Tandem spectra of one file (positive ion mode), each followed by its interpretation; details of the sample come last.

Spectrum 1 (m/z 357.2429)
81.070: 18 "C6H9+"; 93.070: 15 "C7H9+"; 95.086: 27 "C7H11+"; 169.101: 14 "C13H13+ loss of C10H20O3"; 213.128: 20 "C15H17O+ loss of C8H16O2"; 229.122: 16 "C15H17O2+ loss of C8H16O"; 321.219: 40; 339.232: 100 "C23H31O2+ loss of H2O"; 340.235: 13; 357.243: 63 "precursor"
Ion formula C23H33O3+; adduct and structure open. Likely class: Steroids and steroid derivatives. It comes off at 4.2 min.

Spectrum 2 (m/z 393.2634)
95.086: 13 "C7H11+"; 171.117: 12 "C13H15+"; 213.128: 11; 231.139: 12 "C15H19O2+ loss of C8H18O3"; 281.191: 20; 321.221: 40 "C23H29O+ loss of H8O4"; 339.232: 63 "C23H31O2+ loss of 3 H2O"; 357.242: 33 "C23H33O3+ loss of 2 H2O"; 375.254: 100 "C23H35O4+ loss of H2O"; 376.256: 13
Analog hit: Digitoxigenin | CC12CCC(O)CC1CCC1C2CCC2(C)C(C3=CC(=O)OC3)CCC12O | [M+H]+ | delta +18.0106 | +H2O. (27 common, 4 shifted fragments) That gives C23H37O5+. Treat the relationship as a lead only. It comes off at 4.3 min.

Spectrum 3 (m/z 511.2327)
84.081: 4; 86.097: 5; 95.086: 4 "C7H11+"; 107.086: 4; 109.101: 5 "C8H13+"; 118.087: 14; 159.117: 4 "C12H15+"; 184.073: 20 "C9H12O4+•"; 413.267: 100 "C24H38NaO4+ loss of H2O4S"; 414.270: 13
Ion C24H40NaO8S+, likely [M+Na]+ of C24H40O8S; structure open. Likely class: Steroids and steroid derivatives. It comes off at 4.3 min.

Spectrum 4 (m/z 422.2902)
74.072: 52; 81.070: 32 "C6H9+"; 95.086: 22 "C7H11+"; 189.112: 21 "C9H17O4+"; 277.216: 23 "C18H29O2+ loss of C6H11NO3"; 305.227: 30 "C23H29+ loss of CH11NO5"; 323.237: 49 "C23H31O+ loss of CH9NO4"; 351.232: 100 "C24H31O2+ loss of H9NO3"; 369.242: 85 "C24H33O3+ loss of 2 H2O + NH3"; 387.253: 71 "C24H35O4+ loss of H2O + NH3"
Ion formula C24H40NO5+; adduct and structure open. Likely class: Steroids and steroid derivatives. It comes off at 4.4 min.

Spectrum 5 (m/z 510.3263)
81.070: 49 "C6H9+"; 93.070: 32 "C7H9+"; 125.096: 37 "C8H13O+"; 127.039: 29 "C6H7O3+"; 149.133: 31 "C11H17+"; 151.112: 36 "C10H15O+"; 189.112: 57 "C9H17O4+"; 195.138: 45 "C12H19O2+"; 277.216: 100 "C18H29O2+"; 295.226: 31
Ion formula C24H48NO10+; adduct and structure open. It comes off at 4.0 min.

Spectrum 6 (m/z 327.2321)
81.070: 26 "C6H9+"; 95.086: 22 "C7H11+"; 107.086: 25 "C8H11+"; 121.101: 22 "C9H13+"; 147.117: 22 "C11H15+ loss of C11H16O2"; 159.117: 34 "C12H15+ loss of C10H16O2"; 161.133: 23 "C12H17+ loss of C10H14O2"; 253.195: 84 "C19H25+ loss of C3H6O2"; 281.227: 19 "C21H29+ loss of CH2O2"; 327.233: 100 "precursor"
Ion formula C22H31O2+; adduct and structure open. It comes off at 4.1 min.

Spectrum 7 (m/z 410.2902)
213.128: 14 "C15H17O+ loss of C8H23NO4"; 231.138: 13; 239.143: 13; 257.154: 40; 321.222: 75 "C23H29O+ loss of H11NO4"; 322.225: 10; 339.232: 100 "C23H31O2+ loss of H9NO3"; 340.236: 13; 357.243: 54 "C23H33O3+ loss of 2 H2O + NH3"; 375.254: 29 "C23H35O4+ loss of H2O + NH3"
Ion C23H40NO5+, likely [M+NH4]+ of C23H36O5; structure open. Likely class: Steroids and steroid derivatives. It comes off at 4.2 min.
Candidates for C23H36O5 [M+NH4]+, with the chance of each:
CC(CC(=O)O)C1CCC2C3C(=O)CC4CC(O)CCC4(C)C3CC(O)C12C 48%
CC12CCC(O)CC1CC(=O)C1C2CC(O)C2(C)C(CCCC(=O)O)CCC12 5%
CC(CCC(=O)O)C1CCC2C3C(O)CC4CC(O)CCC4(C)C3CC3OC312 4%
none of these 43%

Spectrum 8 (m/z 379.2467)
81.070: 6 "C6H9+"; 93.070: 3 "C7H9+"; 107.086: 5 "C8H11+"; 251.180: 6 "C19H23+ loss of C3H12O5"; 297.222: 10 "C21H29O+ loss of CH6O4"; 325.218: 11 "C22H29O2+ loss of 3 H2O"; 342.252: 6; 343.227: 6 "C22H31O3+ loss of 2 H2O"; 361.236: 16 "C22H33O4+ loss of H2O"; 379.247: 100 "precursor"
Formula only (level 4): ion C22H35O5+; adduct uncertain. It comes off at 4.2 min.
